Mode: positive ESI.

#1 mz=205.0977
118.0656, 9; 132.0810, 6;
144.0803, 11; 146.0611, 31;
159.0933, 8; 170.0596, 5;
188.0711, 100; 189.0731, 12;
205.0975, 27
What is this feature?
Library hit: Tryptophan; C11H12N2O2; [M+H]+; NC(Cc1c[nH]c2ccccc12)C(=O)O. Could also be O=C(O)CNCc1c[nH]c2ccccc12. It comes off at 1.7 min.
Annotated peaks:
- m/z 118.0656 C8H8N+ loss of C3H5NO2
- m/z 132.0810 C9H10N+ loss of C2H3NO2
- m/z 144.0803 C10H10N+ loss of CH3NO2
- m/z 146.0611 C9H8NO+ loss of C2H5NO
- m/z 170.0596 C11H8NO+ loss of H2O + NH3
- m/z 188.0711 C11H10NO2+ loss of NH3
- m/z 205.0975 C11H13N2O2+ precursor

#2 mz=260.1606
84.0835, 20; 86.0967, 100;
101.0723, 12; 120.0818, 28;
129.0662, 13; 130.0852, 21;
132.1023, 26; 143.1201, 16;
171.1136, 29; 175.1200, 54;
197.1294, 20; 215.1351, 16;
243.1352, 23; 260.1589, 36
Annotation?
C11H22N3O4+; most likely C11H21N3O4 as [M+H]+. No structure assigned. (p = 0.75). It comes off at 1.7 min.
Annotated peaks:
- m/z 86.0967 C5H12N+
- m/z 101.0723 C4H9N2O+
- m/z 120.0818 C8H10N+
- m/z 129.0662 C5H9N2O2+
- m/z 130.0852 C6H12NO2+
- m/z 132.1023 C6H14NO2+
- m/z 171.1136 C8H15N2O2+ loss of C3H7NO2
- m/z 197.1294 C10H17N2O2+ loss of CH5NO2
- m/z 243.1352 C11H19N2O4+ loss of NH3
- m/z 260.1589 C11H22N3O4+ precursor

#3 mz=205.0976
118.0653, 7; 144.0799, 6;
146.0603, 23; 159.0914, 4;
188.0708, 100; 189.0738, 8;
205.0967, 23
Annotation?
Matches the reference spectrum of Tryptophan. Formula C11H12N2O2, ion [M+H]+, structure NC(Cc1c[nH]c2ccccc12)C(=O)O. The isomer O=C(O)CNCc1c[nH]c2ccccc12 fits about as well. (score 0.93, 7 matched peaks). It comes off at 1.7 min.
Annotated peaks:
- m/z 118.0653 C8H8N+ loss of C3H5NO2
- m/z 144.0799 C10H10N+ loss of CH3NO2
- m/z 146.0603 C9H8NO+ loss of C2H5NO
- m/z 159.0914 C10H11N2+ loss of CH2O2
- m/z 188.0708 C11H10NO2+ loss of NH3
- m/z 205.0967 C11H13N2O2+ precursor

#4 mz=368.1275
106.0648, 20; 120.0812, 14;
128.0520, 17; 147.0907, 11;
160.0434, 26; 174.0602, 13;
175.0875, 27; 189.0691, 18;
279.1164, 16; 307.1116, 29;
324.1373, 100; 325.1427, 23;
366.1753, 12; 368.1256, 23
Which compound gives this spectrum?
C16H22N3O5S+; most likely C16H21N3O5S as [M+H]+. No structure assigned. (p = 0.96). It comes off at 1.7 min.
Annotated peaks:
- m/z 106.0648 C7H8N+
- m/z 120.0812 C8H10N+
- m/z 128.0520 C6H10NS+
- m/z 147.0907 C9H11N2+
- m/z 160.0434 C6H10NO2S+
- m/z 175.0875 C10H11N2O+
- m/z 279.1164 C14H19N2O2S+ loss of C2H3NO3
- m/z 307.1116 C15H19N2O3S+ loss of CH3NO2
- m/z 324.1373 C15H22N3O3S+ loss of CO2
- m/z 368.1256 C16H22N3O5S+ precursor
Chance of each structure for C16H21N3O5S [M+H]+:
- CC1(C)SC(C(NC(=O)C(N)c2ccccc2)C(=O)O)NC1C(=O)O, p=51%
- something else, p=49%

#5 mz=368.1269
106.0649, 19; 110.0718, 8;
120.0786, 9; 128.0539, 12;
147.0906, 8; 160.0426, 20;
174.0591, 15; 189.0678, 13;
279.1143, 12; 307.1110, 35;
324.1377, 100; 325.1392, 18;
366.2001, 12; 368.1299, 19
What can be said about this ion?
C16H22N3O5S+; most likely C16H21N3O5S as [M+H]+. No structure assigned. (p = 0.95). It comes off at 1.7 min.
Annotated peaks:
- m/z 106.0649 C7H8N+
- m/z 110.0718 C5H8N3+
- m/z 128.0539 C6H10NS+
- m/z 147.0906 C9H11N2+
- m/z 160.0426 C6H10NO2S+
- m/z 174.0591 C7H12NO2S+
- m/z 279.1143 C14H19N2O2S+ loss of C2H3NO3
- m/z 307.1110 C15H19N2O3S+ loss of CH3NO2
- m/z 324.1377 C15H22N3O3S+ loss of CO2
- m/z 368.1299 C16H22N3O5S+ precursor
Chance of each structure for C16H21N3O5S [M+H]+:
- CC1(C)SC(C(NC(=O)C(N)c2ccccc2)C(=O)O)NC1C(=O)O, p=51%
- something else, p=49%

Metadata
Source: Mus musculus
MS platform: maXis
Preparation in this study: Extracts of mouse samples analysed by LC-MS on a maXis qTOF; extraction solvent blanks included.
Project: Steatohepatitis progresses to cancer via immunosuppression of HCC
Tags: HCC, NAFLD, NASH
Repository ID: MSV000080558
